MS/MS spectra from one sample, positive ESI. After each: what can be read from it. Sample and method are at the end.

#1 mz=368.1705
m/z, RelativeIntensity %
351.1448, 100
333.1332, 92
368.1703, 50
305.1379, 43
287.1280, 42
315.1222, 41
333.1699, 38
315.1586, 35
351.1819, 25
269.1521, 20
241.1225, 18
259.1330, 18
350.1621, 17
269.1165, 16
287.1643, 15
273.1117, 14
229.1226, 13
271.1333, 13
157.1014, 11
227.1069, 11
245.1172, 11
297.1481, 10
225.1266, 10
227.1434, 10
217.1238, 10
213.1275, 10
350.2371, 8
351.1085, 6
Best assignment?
Composition C18H26NO7+; not identified further. Retention 265 s.
Peak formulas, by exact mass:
157.1014: C12H13+
213.1275: C15H17O+
225.1266: C16H17O+
227.1069: C15H15O2+
227.1434: C16H19O+
229.1226: C15H17O2+
241.1225: C16H17O2+
245.1172: C15H17O3+
259.1330: C16H19O3+
269.1165: C17H17O3+ (loss of CH9NO4)
271.1333: C17H19O3+ (loss of CH7NO4)
273.1117: C16H17O4+ (loss of C2H9NO3)
287.1280: C17H19O4+ (loss of CH7NO3)
305.1379: C17H21O5+ (loss of CH5NO2)
315.1222: C18H19O5+ (loss of 2 H2O + NH3)
333.1332: C18H21O6+ (loss of H2O + NH3)
351.1448: C18H23O7+ (loss of NH3)
368.1703: precursor

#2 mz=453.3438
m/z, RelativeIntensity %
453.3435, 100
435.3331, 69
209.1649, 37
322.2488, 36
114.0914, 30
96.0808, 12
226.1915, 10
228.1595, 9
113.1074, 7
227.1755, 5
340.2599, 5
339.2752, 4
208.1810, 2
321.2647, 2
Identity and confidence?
Composition C24H45N4O4+; not identified further. Likely class: Lactams. Retention 265 s.
Peak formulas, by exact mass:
96.0808: C6H10N+
113.1074: C6H13N2+
114.0914: C6H12NO+
209.1649: C12H21N2O+
226.1915: C12H24N3O+
227.1755: C12H23N2O2+
228.1595: C12H22NO3+
322.2488: C18H32N3O2+
339.2752: C18H35N4O2+
340.2599: C18H34N3O3+
435.3331: C24H43N4O3+ (loss of H2O)
453.3435: precursor

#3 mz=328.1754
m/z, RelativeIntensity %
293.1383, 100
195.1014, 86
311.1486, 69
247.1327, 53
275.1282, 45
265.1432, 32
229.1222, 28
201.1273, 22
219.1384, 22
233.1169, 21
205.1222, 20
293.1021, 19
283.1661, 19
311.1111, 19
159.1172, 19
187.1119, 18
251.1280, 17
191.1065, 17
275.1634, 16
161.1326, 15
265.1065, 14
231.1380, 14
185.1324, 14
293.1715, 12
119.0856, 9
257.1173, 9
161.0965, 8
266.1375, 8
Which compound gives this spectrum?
Likely formula C16H22O6 ([M+NH4]+, ion C16H26NO6+). Retention 266 s.
Peak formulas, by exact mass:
119.0856: C9H11+
159.1172: C12H15+
161.0965: C11H13O+
161.1326: C12H17+
185.1324: C14H17+
187.1119: C13H15O+
191.1065: C12H15O2+
195.1014: C11H15O3+
201.1273: C14H17O+
205.1222: C13H17O2+
219.1384: C14H19O2+
229.1222: C15H17O2+ (loss of CH9NO4)
231.1380: C15H19O2+ (loss of CH7NO4)
233.1169: C14H17O3+ (loss of C2H9NO3)
247.1327: C15H19O3+ (loss of CH7NO3)
251.1280: C14H19O4+ (loss of C2H7NO2)
257.1173: C16H17O3+ (loss of H9NO3)
265.1065: C14H17O5+ (loss of C2H9NO)
265.1432: C15H21O4+ (loss of CH5NO2)
266.1375: C14H20NO4+ (loss of C2H6O2)
275.1282: C16H19O4+ (loss of 2 H2O + NH3)
293.1383: C16H21O5+ (loss of H2O + NH3)
311.1486: C16H23O6+ (loss of NH3)

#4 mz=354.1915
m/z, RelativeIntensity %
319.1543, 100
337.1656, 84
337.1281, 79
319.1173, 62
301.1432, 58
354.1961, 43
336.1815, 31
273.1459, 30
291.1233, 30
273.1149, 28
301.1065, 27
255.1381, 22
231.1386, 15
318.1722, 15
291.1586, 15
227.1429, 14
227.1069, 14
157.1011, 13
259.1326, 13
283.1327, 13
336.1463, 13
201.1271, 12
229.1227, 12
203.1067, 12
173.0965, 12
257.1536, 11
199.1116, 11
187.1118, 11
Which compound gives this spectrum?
Composition C18H28NO6+; not identified further. Retention 268 s.
Peak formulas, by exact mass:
157.1011: C12H13+
173.0965: C12H13O+
187.1118: C13H15O+
201.1271: C14H17O+
203.1067: C13H15O2+
227.1069: C15H15O2+
227.1429: C16H19O+
229.1227: C15H17O2+
231.1386: C15H19O2+
255.1381: C17H19O2+ (loss of CH9NO4)
257.1536: C17H21O2+ (loss of CH7NO4)
259.1326: C16H19O3+ (loss of C2H9NO3)
283.1327: C18H19O3+ (loss of H9NO3)
291.1233: C16H19O5+ (loss of C2H9NO)
291.1586: C17H23O4+ (loss of CH5NO2)
301.1432: C18H21O4+ (loss of 2 H2O + NH3)
319.1543: C18H23O5+ (loss of H2O + NH3)
336.1815: C18H26NO5+ (loss of H2O)
337.1656: C18H25O6+ (loss of NH3)

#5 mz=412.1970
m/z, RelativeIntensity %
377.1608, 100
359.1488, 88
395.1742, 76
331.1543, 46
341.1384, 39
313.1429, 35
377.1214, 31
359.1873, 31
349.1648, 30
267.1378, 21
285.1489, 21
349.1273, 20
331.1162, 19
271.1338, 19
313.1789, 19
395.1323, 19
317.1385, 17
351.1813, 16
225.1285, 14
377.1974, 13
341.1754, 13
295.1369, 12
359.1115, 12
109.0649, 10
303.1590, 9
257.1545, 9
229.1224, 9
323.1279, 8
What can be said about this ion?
Likely formula C20H26O8 ([M+NH4]+, ion C20H30NO8+). Retention 270 s.
Peak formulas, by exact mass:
109.0649: C7H9O+
229.1224: C15H17O2+
257.1545: C17H21O2+
267.1378: C18H19O2+
271.1338: C17H19O3+
285.1489: C18H21O3+
303.1590: C18H23O4+
313.1429: C19H21O4+ (loss of CH9NO4)
317.1385: C18H21O5+ (loss of C2H9NO3)
323.1279: C20H19O4+ (loss of H11NO4)
331.1162: C18H19O6+ (loss of C2H11NO2)
331.1543: C19H23O5+ (loss of CH7NO3)
341.1384: C20H21O5+ (loss of H9NO3)
349.1273: C18H21O7+ (loss of C2H9NO)
349.1648: C19H25O6+ (loss of CH5NO2)
351.1813: C19H27O6+ (loss of CH3NO2)
359.1488: C20H23O6+ (loss of 2 H2O + NH3)
377.1608: C20H25O7+ (loss of H2O + NH3)

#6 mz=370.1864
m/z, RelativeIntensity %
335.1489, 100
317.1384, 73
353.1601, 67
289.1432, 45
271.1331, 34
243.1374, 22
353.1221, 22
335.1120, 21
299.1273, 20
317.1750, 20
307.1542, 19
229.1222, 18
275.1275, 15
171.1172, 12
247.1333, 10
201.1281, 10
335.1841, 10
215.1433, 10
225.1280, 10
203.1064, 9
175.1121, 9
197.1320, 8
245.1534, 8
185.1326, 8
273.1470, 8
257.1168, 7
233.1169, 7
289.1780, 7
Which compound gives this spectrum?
Likely formula C18H24O7 ([M+NH4]+, ion C18H28NO7+). Retention 270 s.
Peak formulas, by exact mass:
171.1172: C13H15+
175.1121: C12H15O+
185.1326: C14H17+
197.1320: C15H17+
201.1281: C14H17O+
203.1064: C13H15O2+
215.1433: C15H19O+
225.1280: C16H17O+
229.1222: C15H17O2+
233.1169: C14H17O3+
243.1374: C16H19O2+
245.1534: C16H21O2+
247.1333: C15H19O3+
257.1168: C16H17O3+
271.1331: C17H19O3+ (loss of CH9NO4)
275.1275: C16H19O4+ (loss of C2H9NO3)
289.1432: C17H21O4+ (loss of CH7NO3)
299.1273: C18H19O4+ (loss of H9NO3)
307.1542: C17H23O5+ (loss of CH5NO2)
317.1384: C18H21O5+ (loss of 2 H2O + NH3)
335.1489: C18H23O6+ (loss of H2O + NH3)
353.1601: C18H25O7+ (loss of NH3)

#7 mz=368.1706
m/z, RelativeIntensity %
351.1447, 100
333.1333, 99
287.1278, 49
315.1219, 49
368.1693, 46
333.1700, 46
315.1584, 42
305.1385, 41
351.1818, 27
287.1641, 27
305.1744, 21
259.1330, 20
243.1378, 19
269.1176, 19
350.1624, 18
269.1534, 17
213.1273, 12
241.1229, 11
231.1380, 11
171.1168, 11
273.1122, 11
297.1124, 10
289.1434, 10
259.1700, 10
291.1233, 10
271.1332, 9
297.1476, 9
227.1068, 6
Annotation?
Likely formula C18H22O7 ([M+NH4]+, ion C18H26NO7+). Retention 271 s.
Peak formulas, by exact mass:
171.1168: C13H15+
213.1273: C15H17O+
227.1068: C15H15O2+
231.1380: C15H19O2+
241.1229: C16H17O2+
243.1378: C16H19O2+
259.1330: C16H19O3+
259.1700: C17H23O2+
269.1176: C17H17O3+ (loss of CH9NO4)
271.1332: C17H19O3+ (loss of CH7NO4)
273.1122: C16H17O4+ (loss of C2H9NO3)
287.1278: C17H19O4+ (loss of CH7NO3)
289.1434: C17H21O4+ (loss of CH5NO3)
291.1233: C16H19O5+ (loss of C2H7NO2)
297.1124: C18H17O4+ (loss of H9NO3)
305.1385: C17H21O5+ (loss of CH5NO2)
315.1219: C18H19O5+ (loss of 2 H2O + NH3)
333.1333: C18H21O6+ (loss of H2O + NH3)
351.1447: C18H23O7+ (loss of NH3)
368.1693: precursor

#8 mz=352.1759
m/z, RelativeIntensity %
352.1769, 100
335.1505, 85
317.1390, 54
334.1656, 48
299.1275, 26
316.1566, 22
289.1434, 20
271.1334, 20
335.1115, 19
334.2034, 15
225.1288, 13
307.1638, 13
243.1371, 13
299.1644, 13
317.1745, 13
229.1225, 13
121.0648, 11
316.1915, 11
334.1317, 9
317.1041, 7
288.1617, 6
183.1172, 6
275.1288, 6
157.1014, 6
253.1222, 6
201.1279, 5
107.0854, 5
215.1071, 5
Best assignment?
Composition C18H26NO6+; not identified further. Retention 272 s.
Peak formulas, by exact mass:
107.0854: C8H11+
121.0648: C8H9O+
157.1014: C12H13+
183.1172: C14H15+
201.1279: C14H17O+
215.1071: C14H15O2+
229.1225: C15H17O2+
243.1371: C16H19O2+
253.1222: C17H17O2+ (loss of CH9NO4)
271.1334: C17H19O3+ (loss of CH7NO3)
275.1288: C16H19O4+ (loss of C2H7NO2)
289.1434: C17H21O4+ (loss of CH5NO2)
299.1275: C18H19O4+ (loss of 2 H2O + NH3)
317.1390: C18H21O5+ (loss of H2O + NH3)
334.1656: C18H24NO5+ (loss of H2O)
335.1505: C18H23O6+ (loss of NH3)
352.1769: precursor

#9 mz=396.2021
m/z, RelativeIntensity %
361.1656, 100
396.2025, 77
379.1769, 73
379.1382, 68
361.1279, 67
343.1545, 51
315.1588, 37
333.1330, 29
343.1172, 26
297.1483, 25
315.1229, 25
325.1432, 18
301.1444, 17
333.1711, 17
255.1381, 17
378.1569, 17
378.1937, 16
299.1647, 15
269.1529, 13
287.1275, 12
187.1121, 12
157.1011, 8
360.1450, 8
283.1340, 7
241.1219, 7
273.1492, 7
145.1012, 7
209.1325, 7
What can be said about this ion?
Likely formula C20H26O7 ([M+NH4]+, ion C20H30NO7+). Retention 273 s.
Peak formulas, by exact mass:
145.1012: C11H13+
157.1011: C12H13+
187.1121: C13H15O+
209.1325: C16H17+
255.1381: C17H19O2+
269.1529: C18H21O2+
273.1492: C17H21O3+
283.1340: C18H19O3+
287.1275: C17H19O4+
297.1483: C19H21O3+ (loss of CH9NO4)
299.1647: C19H23O3+ (loss of CH7NO4)
301.1444: C18H21O4+ (loss of C2H9NO3)
315.1229: C18H19O5+ (loss of C2H11NO2)
315.1588: C19H23O4+ (loss of CH7NO3)
325.1432: C20H21O4+ (loss of H9NO3)
333.1330: C18H21O6+ (loss of C2H9NO)
333.1711: C19H25O5+ (loss of CH5NO2)
343.1545: C20H23O5+ (loss of 2 H2O + NH3)
361.1656: C20H25O6+ (loss of H2O + NH3)
396.2025: precursor

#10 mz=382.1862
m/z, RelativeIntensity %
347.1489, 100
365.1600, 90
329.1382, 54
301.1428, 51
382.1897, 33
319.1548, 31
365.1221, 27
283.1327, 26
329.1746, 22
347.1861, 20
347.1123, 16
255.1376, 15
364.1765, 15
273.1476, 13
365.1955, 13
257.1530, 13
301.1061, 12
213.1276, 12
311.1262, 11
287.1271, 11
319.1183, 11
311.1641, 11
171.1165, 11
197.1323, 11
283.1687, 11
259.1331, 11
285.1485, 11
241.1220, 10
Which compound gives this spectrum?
Likely formula C19H24O7 ([M+NH4]+, ion C19H28NO7+). Retention 273 s.
Peak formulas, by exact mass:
171.1165: C13H15+
197.1323: C15H17+
213.1276: C15H17O+
241.1220: C16H17O2+
255.1376: C17H19O2+
257.1530: C17H21O2+
259.1331: C16H19O3+
273.1476: C17H21O3+
283.1327: C18H19O3+ (loss of CH9NO4)
285.1485: C18H21O3+ (loss of CH7NO4)
287.1271: C17H19O4+ (loss of C2H9NO3)
301.1061: C17H17O5+ (loss of C2H11NO2)
301.1428: C18H21O4+ (loss of CH7NO3)
319.1183: C17H19O6+ (loss of C2H9NO)
319.1548: C18H23O5+ (loss of CH5NO2)
329.1382: C19H21O5+ (loss of 2 H2O + NH3)
347.1489: C19H23O6+ (loss of H2O + NH3)
364.1765: C19H26NO6+ (loss of H2O)
365.1600: C19H25O7+ (loss of NH3)
382.1897: precursor

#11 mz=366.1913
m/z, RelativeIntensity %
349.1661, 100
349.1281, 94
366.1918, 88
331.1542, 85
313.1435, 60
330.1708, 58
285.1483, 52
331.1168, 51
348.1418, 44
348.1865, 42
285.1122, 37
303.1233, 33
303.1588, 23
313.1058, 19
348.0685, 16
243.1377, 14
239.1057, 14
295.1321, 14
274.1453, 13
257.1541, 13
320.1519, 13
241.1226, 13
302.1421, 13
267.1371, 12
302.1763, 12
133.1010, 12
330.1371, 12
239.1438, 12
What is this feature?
Composition C19H28NO6+; not identified further. Retention 274 s.
Peak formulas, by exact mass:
133.1010: C10H13+
239.1057: C16H15O2+
239.1438: C17H19O+
241.1226: C16H17O2+
243.1377: C16H19O2+
257.1541: C17H21O2+
267.1371: C18H19O2+ (loss of CH9NO4)
285.1122: C17H17O4+ (loss of C2H11NO2)
285.1483: C18H21O3+ (loss of CH7NO3)
295.1321: C19H19O3+ (loss of H9NO3)
302.1763: C18H24NO3+ (loss of CH2O2 + H2O)
303.1233: C17H19O5+ (loss of C2H9NO)
303.1588: C18H23O4+ (loss of CH5NO2)
313.1435: C19H21O4+ (loss of 2 H2O + NH3)
330.1708: C19H24NO4+ (loss of 2 H2O)
331.1542: C19H23O5+ (loss of H2O + NH3)
349.1661: C19H25O6+ (loss of NH3)
366.1918: precursor

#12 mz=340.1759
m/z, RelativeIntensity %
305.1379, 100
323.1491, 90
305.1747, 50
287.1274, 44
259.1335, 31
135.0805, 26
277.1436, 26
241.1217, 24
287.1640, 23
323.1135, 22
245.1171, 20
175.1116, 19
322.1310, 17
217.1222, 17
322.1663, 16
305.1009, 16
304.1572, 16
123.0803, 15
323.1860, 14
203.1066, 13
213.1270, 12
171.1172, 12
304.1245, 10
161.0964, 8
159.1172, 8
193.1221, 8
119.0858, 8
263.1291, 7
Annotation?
Likely formula C17H22O6 ([M+NH4]+, ion C17H26NO6+). Retention 274 s.
Peak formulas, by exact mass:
119.0858: C9H11+
123.0803: C8H11O+
135.0805: C9H11O+
159.1172: C12H15+
161.0964: C11H13O+
171.1172: C13H15+
175.1116: C12H15O+
193.1221: C12H17O2+
203.1066: C13H15O2+
213.1270: C15H17O+
217.1222: C14H17O2+
241.1217: C16H17O2+ (loss of CH9NO4)
245.1171: C15H17O3+ (loss of C2H9NO3)
259.1335: C16H19O3+ (loss of CH7NO3)
277.1436: C16H21O4+ (loss of CH5NO2)
287.1274: C17H19O4+ (loss of 2 H2O + NH3)
305.1379: C17H21O5+ (loss of H2O + NH3)
322.1663: C17H24NO5+ (loss of H2O)
323.1491: C17H23O6+ (loss of NH3)

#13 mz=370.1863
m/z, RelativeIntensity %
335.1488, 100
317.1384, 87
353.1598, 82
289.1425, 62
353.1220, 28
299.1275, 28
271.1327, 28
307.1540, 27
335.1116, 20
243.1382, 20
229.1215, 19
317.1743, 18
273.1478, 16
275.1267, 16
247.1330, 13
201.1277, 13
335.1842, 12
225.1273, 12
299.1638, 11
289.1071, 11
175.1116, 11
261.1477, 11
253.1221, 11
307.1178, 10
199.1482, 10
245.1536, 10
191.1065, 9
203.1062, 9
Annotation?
Likely formula C18H24O7 ([M+NH4]+, ion C18H28NO7+). Retention 276 s.
Peak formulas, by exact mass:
175.1116: C12H15O+
191.1065: C12H15O2+
199.1482: C15H19+
201.1277: C14H17O+
203.1062: C13H15O2+
225.1273: C16H17O+
229.1215: C15H17O2+
243.1382: C16H19O2+
245.1536: C16H21O2+
247.1330: C15H19O3+
253.1221: C17H17O2+
261.1477: C16H21O3+
271.1327: C17H19O3+ (loss of CH9NO4)
273.1478: C17H21O3+ (loss of CH7NO4)
275.1267: C16H19O4+ (loss of C2H9NO3)
289.1071: C16H17O5+ (loss of C2H11NO2)
289.1425: C17H21O4+ (loss of CH7NO3)
299.1275: C18H19O4+ (loss of H9NO3)
307.1178: C16H19O6+ (loss of C2H9NO)
307.1540: C17H23O5+ (loss of CH5NO2)
317.1384: C18H21O5+ (loss of 2 H2O + NH3)
335.1488: C18H23O6+ (loss of H2O + NH3)
353.1598: C18H25O7+ (loss of NH3)

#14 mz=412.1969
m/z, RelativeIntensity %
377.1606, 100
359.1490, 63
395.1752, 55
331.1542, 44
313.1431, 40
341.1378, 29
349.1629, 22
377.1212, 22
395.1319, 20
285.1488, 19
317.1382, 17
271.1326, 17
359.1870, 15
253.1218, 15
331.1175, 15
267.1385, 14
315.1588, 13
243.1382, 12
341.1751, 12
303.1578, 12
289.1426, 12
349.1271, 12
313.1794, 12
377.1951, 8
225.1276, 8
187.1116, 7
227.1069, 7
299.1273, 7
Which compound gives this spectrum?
Likely formula C20H26O8 ([M+NH4]+, ion C20H30NO8+). Retention 276 s.
Peak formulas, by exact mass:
187.1116: C13H15O+
225.1276: C16H17O+
243.1382: C16H19O2+
253.1218: C17H17O2+
267.1385: C18H19O2+
271.1326: C17H19O3+
285.1488: C18H21O3+
289.1426: C17H21O4+
299.1273: C18H19O4+
303.1578: C18H23O4+
313.1431: C19H21O4+ (loss of CH9NO4)
315.1588: C19H23O4+ (loss of CH7NO4)
317.1382: C18H21O5+ (loss of C2H9NO3)
331.1175: C18H19O6+ (loss of C2H11NO2)
331.1542: C19H23O5+ (loss of CH7NO3)
341.1378: C20H21O5+ (loss of H9NO3)
349.1271: C18H21O7+ (loss of C2H9NO)
349.1629: C19H25O6+ (loss of CH5NO2)
359.1490: C20H23O6+ (loss of 2 H2O + NH3)
377.1606: C20H25O7+ (loss of H2O + NH3)

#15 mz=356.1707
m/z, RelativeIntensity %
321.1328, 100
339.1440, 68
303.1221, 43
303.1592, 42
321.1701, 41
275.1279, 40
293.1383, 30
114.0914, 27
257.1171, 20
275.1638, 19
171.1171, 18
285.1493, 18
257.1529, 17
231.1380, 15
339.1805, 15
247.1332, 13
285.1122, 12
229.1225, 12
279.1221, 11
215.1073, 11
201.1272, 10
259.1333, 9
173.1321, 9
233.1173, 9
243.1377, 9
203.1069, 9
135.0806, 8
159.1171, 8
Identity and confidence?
Composition C17H26NO7+; not identified further. Retention 276 s.
Peak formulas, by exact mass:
135.0806: C9H11O+
159.1171: C12H15+
171.1171: C13H15+
173.1321: C13H17+
201.1272: C14H17O+
203.1069: C13H15O2+
215.1073: C14H15O2+
229.1225: C15H17O2+
231.1380: C15H19O2+
233.1173: C14H17O3+
243.1377: C16H19O2+
247.1332: C15H19O3+
257.1171: C16H17O3+ (loss of CH9NO4)
259.1333: C16H19O3+ (loss of CH7NO4)
275.1279: C16H19O4+ (loss of CH7NO3)
279.1221: C15H19O5+ (loss of C2H7NO2)
285.1122: C17H17O4+ (loss of H9NO3)
293.1383: C16H21O5+ (loss of CH5NO2)
303.1221: C17H19O5+ (loss of 2 H2O + NH3)
321.1328: C17H21O6+ (loss of H2O + NH3)
339.1440: C17H23O7+ (loss of NH3)

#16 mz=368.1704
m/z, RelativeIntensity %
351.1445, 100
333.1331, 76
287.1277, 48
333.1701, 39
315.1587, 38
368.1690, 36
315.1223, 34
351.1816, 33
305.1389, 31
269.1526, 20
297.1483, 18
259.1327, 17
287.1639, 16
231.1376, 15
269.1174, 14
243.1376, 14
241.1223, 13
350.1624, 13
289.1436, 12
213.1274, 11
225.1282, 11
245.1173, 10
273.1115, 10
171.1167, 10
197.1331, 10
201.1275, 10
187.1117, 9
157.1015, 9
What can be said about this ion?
Likely formula C18H22O7 ([M+NH4]+, ion C18H26NO7+). Retention 277 s.
Peak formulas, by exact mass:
157.1015: C12H13+
171.1167: C13H15+
187.1117: C13H15O+
197.1331: C15H17+
201.1275: C14H17O+
213.1274: C15H17O+
225.1282: C16H17O+
231.1376: C15H19O2+
241.1223: C16H17O2+
243.1376: C16H19O2+
245.1173: C15H17O3+
259.1327: C16H19O3+
269.1174: C17H17O3+ (loss of CH9NO4)
273.1115: C16H17O4+ (loss of C2H9NO3)
287.1277: C17H19O4+ (loss of CH7NO3)
289.1436: C17H21O4+ (loss of CH5NO3)
305.1389: C17H21O5+ (loss of CH5NO2)
315.1223: C18H19O5+ (loss of 2 H2O + NH3)
333.1331: C18H21O6+ (loss of H2O + NH3)
351.1445: C18H23O7+ (loss of NH3)
368.1690: precursor

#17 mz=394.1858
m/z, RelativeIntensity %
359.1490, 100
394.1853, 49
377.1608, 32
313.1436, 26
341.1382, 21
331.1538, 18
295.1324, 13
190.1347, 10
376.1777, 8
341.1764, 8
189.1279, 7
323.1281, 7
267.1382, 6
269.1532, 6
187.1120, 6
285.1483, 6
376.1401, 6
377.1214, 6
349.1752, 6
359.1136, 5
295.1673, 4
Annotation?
Composition C20H28NO7+; not identified further. Retention 278 s.
Peak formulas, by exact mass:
187.1120: C13H15O+
189.1279: C13H17O+
267.1382: C18H19O2+
269.1532: C18H21O2+
285.1483: C18H21O3+
295.1324: C19H19O3+ (loss of CH9NO4)
313.1436: C19H21O4+ (loss of CH7NO3)
323.1281: C20H19O4+ (loss of H9NO3)
331.1538: C19H23O5+ (loss of CH5NO2)
341.1382: C20H21O5+ (loss of 2 H2O + NH3)
359.1490: C20H23O6+ (loss of H2O + NH3)
377.1608: C20H25O7+ (loss of NH3)
394.1853: precursor

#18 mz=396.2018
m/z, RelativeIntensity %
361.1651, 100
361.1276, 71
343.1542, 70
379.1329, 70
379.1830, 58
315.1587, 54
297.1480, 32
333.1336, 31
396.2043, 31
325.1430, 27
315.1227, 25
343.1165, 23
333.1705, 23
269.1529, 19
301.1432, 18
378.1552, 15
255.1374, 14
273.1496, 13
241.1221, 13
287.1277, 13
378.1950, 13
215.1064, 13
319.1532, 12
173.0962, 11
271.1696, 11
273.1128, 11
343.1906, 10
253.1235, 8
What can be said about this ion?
Likely formula C20H26O7 ([M+NH4]+, ion C20H30NO7+). Retention 278 s.
Peak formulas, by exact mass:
173.0962: C12H13O+
215.1064: C14H15O2+
255.1374: C17H19O2+
269.1529: C18H21O2+
271.1696: C18H23O2+
273.1496: C17H21O3+
287.1277: C17H19O4+
297.1480: C19H21O3+ (loss of CH9NO4)
301.1432: C18H21O4+ (loss of C2H9NO3)
315.1227: C18H19O5+ (loss of C2H11NO2)
315.1587: C19H23O4+ (loss of CH7NO3)
319.1532: C18H23O5+ (loss of C2H7NO2)
325.1430: C20H21O4+ (loss of H9NO3)
333.1336: C18H21O6+ (loss of C2H9NO)
333.1705: C19H25O5+ (loss of CH5NO2)
343.1542: C20H23O5+ (loss of 2 H2O + NH3)
361.1651: C20H25O6+ (loss of H2O + NH3)
396.2043: precursor

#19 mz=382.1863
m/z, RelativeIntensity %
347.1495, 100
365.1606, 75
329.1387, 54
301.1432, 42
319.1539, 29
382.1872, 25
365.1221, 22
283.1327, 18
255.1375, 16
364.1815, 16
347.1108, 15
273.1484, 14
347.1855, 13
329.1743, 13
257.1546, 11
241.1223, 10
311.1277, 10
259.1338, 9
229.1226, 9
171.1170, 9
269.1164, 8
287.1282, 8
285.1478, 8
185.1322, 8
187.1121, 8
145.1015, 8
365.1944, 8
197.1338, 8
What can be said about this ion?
Likely formula C19H24O7 ([M+NH4]+, ion C19H28NO7+). Retention 279 s.
Peak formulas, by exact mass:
145.1015: C11H13+
171.1170: C13H15+
185.1322: C14H17+
187.1121: C13H15O+
229.1226: C15H17O2+
241.1223: C16H17O2+
255.1375: C17H19O2+
257.1546: C17H21O2+
259.1338: C16H19O3+
269.1164: C17H17O3+
273.1484: C17H21O3+
283.1327: C18H19O3+ (loss of CH9NO4)
285.1478: C18H21O3+ (loss of CH7NO4)
287.1282: C17H19O4+ (loss of C2H9NO3)
301.1432: C18H21O4+ (loss of CH7NO3)
311.1277: C19H19O4+ (loss of H9NO3)
319.1539: C18H23O5+ (loss of CH5NO2)
329.1387: C19H21O5+ (loss of 2 H2O + NH3)
347.1495: C19H23O6+ (loss of H2O + NH3)
365.1606: C19H25O7+ (loss of NH3)
382.1872: precursor

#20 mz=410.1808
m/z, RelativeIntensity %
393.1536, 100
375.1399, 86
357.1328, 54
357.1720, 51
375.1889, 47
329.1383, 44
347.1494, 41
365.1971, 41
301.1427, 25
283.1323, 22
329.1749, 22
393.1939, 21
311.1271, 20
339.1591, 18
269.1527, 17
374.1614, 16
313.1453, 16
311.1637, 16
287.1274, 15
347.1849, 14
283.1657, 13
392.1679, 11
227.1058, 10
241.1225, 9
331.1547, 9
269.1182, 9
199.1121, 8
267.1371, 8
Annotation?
Likely formula C20H24O8 ([M+NH4]+, ion C20H28NO8+). Retention 280 s.
Peak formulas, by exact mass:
199.1121: C14H15O+
227.1058: C15H15O2+
241.1225: C16H17O2+
267.1371: C18H19O2+
269.1182: C17H17O3+
269.1527: C18H21O2+
283.1323: C18H19O3+
287.1274: C17H19O4+
301.1427: C18H21O4+
311.1271: C19H19O4+ (loss of CH9NO4)
329.1383: C19H21O5+ (loss of CH7NO3)
331.1547: C19H23O5+ (loss of CH5NO3)
347.1494: C19H23O6+ (loss of CH5NO2)
357.1328: C20H21O6+ (loss of 2 H2O + NH3)
374.1614: C20H24NO6+ (loss of 2 H2O)
393.1536: C20H25O8+ (loss of NH3)

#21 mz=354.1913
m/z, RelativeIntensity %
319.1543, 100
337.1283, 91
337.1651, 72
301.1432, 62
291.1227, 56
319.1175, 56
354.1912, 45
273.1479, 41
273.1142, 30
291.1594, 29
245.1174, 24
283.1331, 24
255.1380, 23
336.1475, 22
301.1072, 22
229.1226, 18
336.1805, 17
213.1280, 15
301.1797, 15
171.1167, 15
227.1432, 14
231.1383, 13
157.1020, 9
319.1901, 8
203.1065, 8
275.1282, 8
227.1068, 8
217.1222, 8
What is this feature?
Likely formula C18H24O6 ([M+NH4]+, ion C18H28NO6+). Retention 280 s.
Peak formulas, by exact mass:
157.1020: C12H13+
171.1167: C13H15+
203.1065: C13H15O2+
213.1280: C15H17O+
217.1222: C14H17O2+
227.1068: C15H15O2+
227.1432: C16H19O+
229.1226: C15H17O2+
231.1383: C15H19O2+
245.1174: C15H17O3+
255.1380: C17H19O2+ (loss of CH9NO4)
273.1479: C17H21O3+ (loss of CH7NO3)
275.1282: C16H19O4+ (loss of C2H9NO2)
283.1331: C18H19O3+ (loss of H9NO3)
291.1227: C16H19O5+ (loss of C2H9NO)
291.1594: C17H23O4+ (loss of CH5NO2)
301.1432: C18H21O4+ (loss of 2 H2O + NH3)
319.1543: C18H23O5+ (loss of H2O + NH3)
336.1805: C18H26NO5+ (loss of H2O)
337.1651: C18H25O6+ (loss of NH3)
354.1912: precursor

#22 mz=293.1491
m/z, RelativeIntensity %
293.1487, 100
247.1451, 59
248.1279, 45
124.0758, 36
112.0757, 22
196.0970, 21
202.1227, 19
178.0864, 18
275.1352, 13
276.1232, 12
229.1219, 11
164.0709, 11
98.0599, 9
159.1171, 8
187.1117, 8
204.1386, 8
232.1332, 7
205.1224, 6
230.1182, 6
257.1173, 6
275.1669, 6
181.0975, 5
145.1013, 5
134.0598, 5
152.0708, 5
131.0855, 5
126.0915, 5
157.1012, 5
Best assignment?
Likely formula C15H20N2O4 ([M+H]+, ion C15H21N2O4+). Retention 281 s.
Peak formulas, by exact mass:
98.0599: C5H8NO+
112.0757: C6H10NO+
124.0758: C7H10NO+
126.0915: C7H12NO+
131.0855: C10H11+
134.0598: C8H8NO+
145.1013: C11H13+
152.0708: C8H10NO2+
157.1012: C12H13+
159.1171: C12H15+
164.0709: C9H10NO2+
178.0864: C10H12NO2+
181.0975: C9H13N2O2+
187.1117: C13H15O+
196.0970: C10H14NO3+ (loss of C5H7NO)
202.1227: C13H16NO+ (loss of C2H5NO3)
204.1386: C13H18NO+ (loss of C2H3NO3)
205.1224: C13H17O2+ (loss of C2H4N2O2)
230.1182: C14H16NO2+ (loss of CH5NO2)
232.1332: C14H18NO2+ (loss of CH3NO2)
247.1451: C14H19N2O2+ (loss of CH2O2)
248.1279: C14H18NO3+ (loss of CH3NO)
276.1232: C15H18NO4+ (loss of NH3)
293.1487: precursor

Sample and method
Source given for the study: environmental samples
Acquired on: Q Exactive
Method: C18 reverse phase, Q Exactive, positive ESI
Extract: solid phase extraction (PPL), methanol
Material: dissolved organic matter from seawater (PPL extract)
Project: Lab ETNP 2017 and 2018
Tags: DOM, marine metabolomes
MassIVE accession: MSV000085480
